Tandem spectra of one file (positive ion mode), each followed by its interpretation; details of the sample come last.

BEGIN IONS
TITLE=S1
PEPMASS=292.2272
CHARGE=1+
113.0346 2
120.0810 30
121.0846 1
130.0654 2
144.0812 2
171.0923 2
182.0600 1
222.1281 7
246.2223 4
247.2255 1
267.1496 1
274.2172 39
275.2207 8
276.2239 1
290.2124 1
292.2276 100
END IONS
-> C18H30NO2+; most likely C18H29NO2 as [M+H]+. No structure assigned. (p = 0.96). RT 12.7 min.
Annotated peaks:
120.0810 C8H10N+
130.0654 C9H8N+
144.0812 C10H10N+
246.2223 C17H28N+
274.2172 C18H28NO+
292.2276 precursor

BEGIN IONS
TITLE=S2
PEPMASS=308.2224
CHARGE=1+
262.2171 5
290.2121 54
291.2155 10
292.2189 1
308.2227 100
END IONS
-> C18H30NO3+; most likely C18H29NO3 as [M+H]+. No structure assigned. (p = 0.99). RT 12.5 min.
Possible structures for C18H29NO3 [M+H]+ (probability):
1-hydroxy-12-(5-hydroxy-6-methylpyridin-2-yl)dodecan-6-one, Cc1nc(CCCCCCC(=O)CCCCCO)ccc1O (0.06)
12-(4-hydroxyanilino)dodecanoic acid, O=C(O)CCCCCCCCCCCNc1ccc(O)cc1 (0.04)
O=C(O)CC1(CN2CC3(CCCCC3)CC2=O)CCCCC1 (0.03)
none of these (0.87)
Annotated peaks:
262.2171 C17H28NO+
290.2121 C18H28NO2+
308.2227 precursor

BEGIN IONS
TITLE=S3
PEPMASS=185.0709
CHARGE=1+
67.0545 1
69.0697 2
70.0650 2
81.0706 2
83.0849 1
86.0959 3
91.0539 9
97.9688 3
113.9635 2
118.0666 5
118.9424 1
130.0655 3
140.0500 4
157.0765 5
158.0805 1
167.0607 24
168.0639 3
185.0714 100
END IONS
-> C11H9N2O+; most likely C11H8N2O as [M+H]+. No structure assigned. (p = 0.93). RT 12.2 min.
Annotated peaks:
91.0539 C7H7+
130.0655 C9H8N+
140.0500 C10H6N+
157.0765 C10H9N2+
167.0607 C11H7N2+
185.0714 precursor

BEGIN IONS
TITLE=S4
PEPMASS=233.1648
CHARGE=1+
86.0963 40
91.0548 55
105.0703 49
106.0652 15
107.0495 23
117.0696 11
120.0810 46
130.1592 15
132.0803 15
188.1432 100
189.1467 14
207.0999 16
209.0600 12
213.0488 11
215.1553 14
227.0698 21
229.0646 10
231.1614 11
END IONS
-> Ion formula probably C14H21N2O+. (p = 0.53). RT 11.9 min.
Annotated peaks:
86.0963 C5H12N+
91.0548 C7H7+
105.0703 C8H9+
106.0652 C7H8N+
107.0495 C7H7O+
117.0696 C9H9+
120.0810 C8H10N+
132.0803 C9H10N+
188.1432 C13H18N+
215.1553 C14H19N2+

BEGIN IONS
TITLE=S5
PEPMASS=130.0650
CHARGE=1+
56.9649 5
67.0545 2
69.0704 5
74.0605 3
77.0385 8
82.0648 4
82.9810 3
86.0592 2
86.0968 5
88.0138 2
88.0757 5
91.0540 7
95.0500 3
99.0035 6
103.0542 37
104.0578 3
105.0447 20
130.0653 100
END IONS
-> Composition C9H8N+; not identified further. (p = 1.00). RT 11.7 min.
Annotated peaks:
77.0385 C6H5+
91.0540 C7H7+
103.0542 C8H7+

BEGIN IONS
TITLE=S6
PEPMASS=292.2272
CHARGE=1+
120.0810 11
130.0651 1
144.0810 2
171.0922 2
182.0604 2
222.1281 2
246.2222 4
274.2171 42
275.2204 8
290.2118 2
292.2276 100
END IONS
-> C18H30NO2+; most likely C18H29NO2 as [M+H]+. No structure assigned. (p = 0.95). RT 12.6 min.
Annotated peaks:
120.0810 C8H10N+
144.0810 C10H10N+
246.2222 C17H28N+
274.2171 C18H28NO+
292.2276 precursor

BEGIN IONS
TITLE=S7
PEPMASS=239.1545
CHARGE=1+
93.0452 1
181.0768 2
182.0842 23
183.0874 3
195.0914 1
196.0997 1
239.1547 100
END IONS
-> Composition C16H19N2+; not identified further. (p = 1.00). RT 12.7 min.
Annotated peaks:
181.0768 C12H9N2+
182.0842 C12H10N2+•
195.0914 C13H11N2+
239.1547 precursor

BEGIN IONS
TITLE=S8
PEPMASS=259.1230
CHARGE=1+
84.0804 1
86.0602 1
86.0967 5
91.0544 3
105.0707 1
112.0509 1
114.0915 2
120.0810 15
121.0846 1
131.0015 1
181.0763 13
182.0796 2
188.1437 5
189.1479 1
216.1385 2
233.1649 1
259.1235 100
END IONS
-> C18H15N2+; most likely C18H14N2 as [M+H]+. No structure assigned. (p = 0.97). RT 11.8 min.
Possible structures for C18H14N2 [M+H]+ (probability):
1-benzyl-9H-pyrido[3,4-b]indole, c1ccc(Cc2nccc3c2[nH]c2ccccc23)cc1 (0.15)
Marinoquinoline C, c1ccc(Cc2nc3ccccc3c3cc[nH]c23)cc1 (0.09)
none of these (0.76)
Annotated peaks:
91.0544 C7H7+
105.0707 C8H9+
120.0810 C8H10N+
181.0763 C12H9N2+
259.1235 precursor

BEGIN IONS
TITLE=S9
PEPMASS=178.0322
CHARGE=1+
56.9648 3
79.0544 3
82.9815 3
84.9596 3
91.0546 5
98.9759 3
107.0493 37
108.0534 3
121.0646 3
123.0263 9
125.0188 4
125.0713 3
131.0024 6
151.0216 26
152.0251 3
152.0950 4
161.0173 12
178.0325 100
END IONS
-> Composition C9H8NOS+; not identified further. (p = 0.97). RT 12.3 min.
Annotated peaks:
79.0544 C6H7+
91.0546 C7H7+
107.0493 C7H7O+
123.0263 C7H7S+
151.0216 C8H7OS+
178.0325 precursor

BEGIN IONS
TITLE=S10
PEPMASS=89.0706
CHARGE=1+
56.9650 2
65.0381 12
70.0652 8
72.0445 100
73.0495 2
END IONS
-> C3H9N2O+; most likely C3H8N2O as [M+H]+. No structure assigned. (p = 0.97). RT 12.1 min.
Possible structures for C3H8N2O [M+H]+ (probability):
1,1-Dimethylurea, CN(C)C(N)=O (0.45)
beta-alaninamide, NCCC(N)=O (0.05)
none of these (0.50)
Annotated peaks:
72.0445 C3H6NO+

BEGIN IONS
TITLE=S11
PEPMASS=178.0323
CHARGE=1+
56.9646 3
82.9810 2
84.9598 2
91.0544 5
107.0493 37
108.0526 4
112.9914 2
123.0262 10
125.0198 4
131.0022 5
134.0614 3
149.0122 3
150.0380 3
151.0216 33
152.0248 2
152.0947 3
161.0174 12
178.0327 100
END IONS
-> Composition C9H8NOS+; not identified further. (p = 0.97). RT 12.3 min.
Annotated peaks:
91.0544 C7H7+
107.0493 C7H7O+
123.0262 C7H7S+
150.0380 C8H8NS+
151.0216 C8H7OS+
178.0327 precursor

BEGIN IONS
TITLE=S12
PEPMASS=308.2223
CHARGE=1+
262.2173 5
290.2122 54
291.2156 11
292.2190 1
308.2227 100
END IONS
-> C18H30NO3+; most likely C18H29NO3 as [M+H]+. No structure assigned. (p = 0.99). RT 12.4 min.
Possible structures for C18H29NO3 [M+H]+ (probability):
1-hydroxy-12-(5-hydroxy-6-methylpyridin-2-yl)dodecan-6-one, Cc1nc(CCCCCCC(=O)CCCCCO)ccc1O (0.06)
12-(4-hydroxyanilino)dodecanoic acid, O=C(O)CCCCCCCCCCCNc1ccc(O)cc1 (0.04)
O=C(O)CC1(CN2CC3(CCCCC3)CC2=O)CCCCC1 (0.03)
none of these (0.87)
Annotated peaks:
262.2173 C17H28NO+
290.2122 C18H28NO2+
308.2227 precursor

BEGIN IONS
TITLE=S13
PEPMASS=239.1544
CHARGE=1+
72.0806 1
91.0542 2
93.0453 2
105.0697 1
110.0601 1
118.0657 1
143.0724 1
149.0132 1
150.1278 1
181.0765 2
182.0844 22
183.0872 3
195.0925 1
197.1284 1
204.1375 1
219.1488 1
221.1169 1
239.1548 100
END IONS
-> Composition C16H19N2+; not identified further. (p = 1.00). RT 12.7 min.
Annotated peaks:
72.0806 C4H10N+
91.0542 C7H7+
93.0453 C5H5N2+
105.0697 C8H9+
150.1278 C10H16N+
181.0765 C12H9N2+
182.0844 C12H10N2+•
195.0925 C13H11N2+
239.1548 precursor

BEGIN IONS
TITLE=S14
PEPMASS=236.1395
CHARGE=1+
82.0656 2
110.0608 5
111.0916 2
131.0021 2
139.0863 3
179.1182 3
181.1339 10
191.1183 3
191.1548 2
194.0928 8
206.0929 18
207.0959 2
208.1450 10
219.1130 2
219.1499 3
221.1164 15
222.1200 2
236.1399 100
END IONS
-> Ion formula probably C12H18N3O2+. (p = 0.85). RT 12.4 min.
Annotated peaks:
82.0656 C5H8N+
110.0608 C6H8NO+
111.0916 C6H11N2+
139.0863 C7H11N2O+
179.1182 C10H15N2O+
181.1339 C10H17N2O+
191.1183 C11H15N2O+
194.0928 C9H12N3O2+
206.0929 C10H12N3O2+
208.1450 C11H18N3O+
219.1130 C12H15N2O2+
221.1164 C11H15N3O2+•
236.1399 precursor

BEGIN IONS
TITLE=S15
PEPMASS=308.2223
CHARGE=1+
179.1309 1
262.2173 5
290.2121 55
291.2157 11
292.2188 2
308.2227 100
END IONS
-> C18H30NO3+; most likely C18H29NO3 as [M+H]+. No structure assigned. (p = 0.99). RT 12.4 min.
Possible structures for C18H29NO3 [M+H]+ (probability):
1-hydroxy-12-(5-hydroxy-6-methylpyridin-2-yl)dodecan-6-one, Cc1nc(CCCCCCC(=O)CCCCCO)ccc1O (0.06)
12-(4-hydroxyanilino)dodecanoic acid, O=C(O)CCCCCCCCCCCNc1ccc(O)cc1 (0.04)
O=C(O)CC1(CN2CC3(CCCCC3)CC2=O)CCCCC1 (0.03)
none of these (0.87)
Annotated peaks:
262.2173 C17H28NO+
290.2121 C18H28NO2+
308.2227 precursor

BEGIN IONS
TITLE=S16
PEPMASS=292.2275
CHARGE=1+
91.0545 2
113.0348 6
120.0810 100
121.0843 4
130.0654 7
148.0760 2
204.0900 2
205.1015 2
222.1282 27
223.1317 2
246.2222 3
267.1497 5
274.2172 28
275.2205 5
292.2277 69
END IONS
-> C18H30NO2+; most likely C18H29NO2 as [M+H]+. No structure assigned. (p = 0.95). RT 12.7 min.
Annotated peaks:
120.0810 C8H10N+
130.0654 C9H8N+
274.2172 C18H28NO+
292.2277 precursor

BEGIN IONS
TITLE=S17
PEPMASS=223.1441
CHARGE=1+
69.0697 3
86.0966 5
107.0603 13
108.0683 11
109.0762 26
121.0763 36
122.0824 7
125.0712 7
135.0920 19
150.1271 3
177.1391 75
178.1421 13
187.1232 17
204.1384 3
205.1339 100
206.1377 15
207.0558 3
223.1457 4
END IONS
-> Ion formula probably C12H19N2O2+. (p = 0.66). RT 12.0 min.
Annotated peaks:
86.0966 C5H12N+
107.0603 C6H7N2+
108.0683 C6H8N2+•
109.0762 C6H9N2+
121.0763 C7H9N2+
125.0712 C6H9N2O+
135.0920 C8H11N2+
177.1391 C11H17N2+
187.1232 C12H15N2+
205.1339 C12H17N2O+
223.1457 precursor

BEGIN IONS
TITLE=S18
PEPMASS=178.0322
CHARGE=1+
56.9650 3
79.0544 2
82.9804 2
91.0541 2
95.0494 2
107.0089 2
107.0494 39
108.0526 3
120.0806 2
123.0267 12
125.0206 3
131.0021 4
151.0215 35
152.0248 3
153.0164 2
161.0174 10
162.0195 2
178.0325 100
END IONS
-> Composition C9H8NOS+; not identified further. (p = 0.97). RT 12.3 min.
Annotated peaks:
79.0544 C6H7+
91.0541 C7H7+
107.0494 C7H7O+
123.0267 C7H7S+
151.0215 C8H7OS+
178.0325 precursor

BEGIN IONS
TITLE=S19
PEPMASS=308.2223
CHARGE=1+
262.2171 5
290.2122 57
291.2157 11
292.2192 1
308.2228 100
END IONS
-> C18H30NO3+; most likely C18H29NO3 as [M+H]+. No structure assigned. (p = 0.99). RT 12.4 min.
Possible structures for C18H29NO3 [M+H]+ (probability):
1-hydroxy-12-(5-hydroxy-6-methylpyridin-2-yl)dodecan-6-one, Cc1nc(CCCCCCC(=O)CCCCCO)ccc1O (0.06)
12-(4-hydroxyanilino)dodecanoic acid, O=C(O)CCCCCCCCCCCNc1ccc(O)cc1 (0.04)
O=C(O)CC1(CN2CC3(CCCCC3)CC2=O)CCCCC1 (0.03)
none of these (0.87)
Annotated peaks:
262.2171 C17H28NO+
290.2122 C18H28NO2+
308.2228 precursor

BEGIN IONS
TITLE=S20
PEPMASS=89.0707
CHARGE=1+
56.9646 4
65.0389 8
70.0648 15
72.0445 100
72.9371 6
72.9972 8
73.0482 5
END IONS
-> C3H9N2O+; most likely C3H8N2O as [M+H]+. No structure assigned. (p = 0.97). RT 12.2 min.
Possible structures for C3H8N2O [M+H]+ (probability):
1,1-Dimethylurea, CN(C)C(N)=O (0.45)
beta-alaninamide, NCCC(N)=O (0.05)
none of these (0.50)
Annotated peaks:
72.0445 C3H6NO+

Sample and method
MS platform: maXis
Preparation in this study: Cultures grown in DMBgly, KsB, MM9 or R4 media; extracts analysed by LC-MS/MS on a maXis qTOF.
Run type: medium control
Medium: KsB
Title: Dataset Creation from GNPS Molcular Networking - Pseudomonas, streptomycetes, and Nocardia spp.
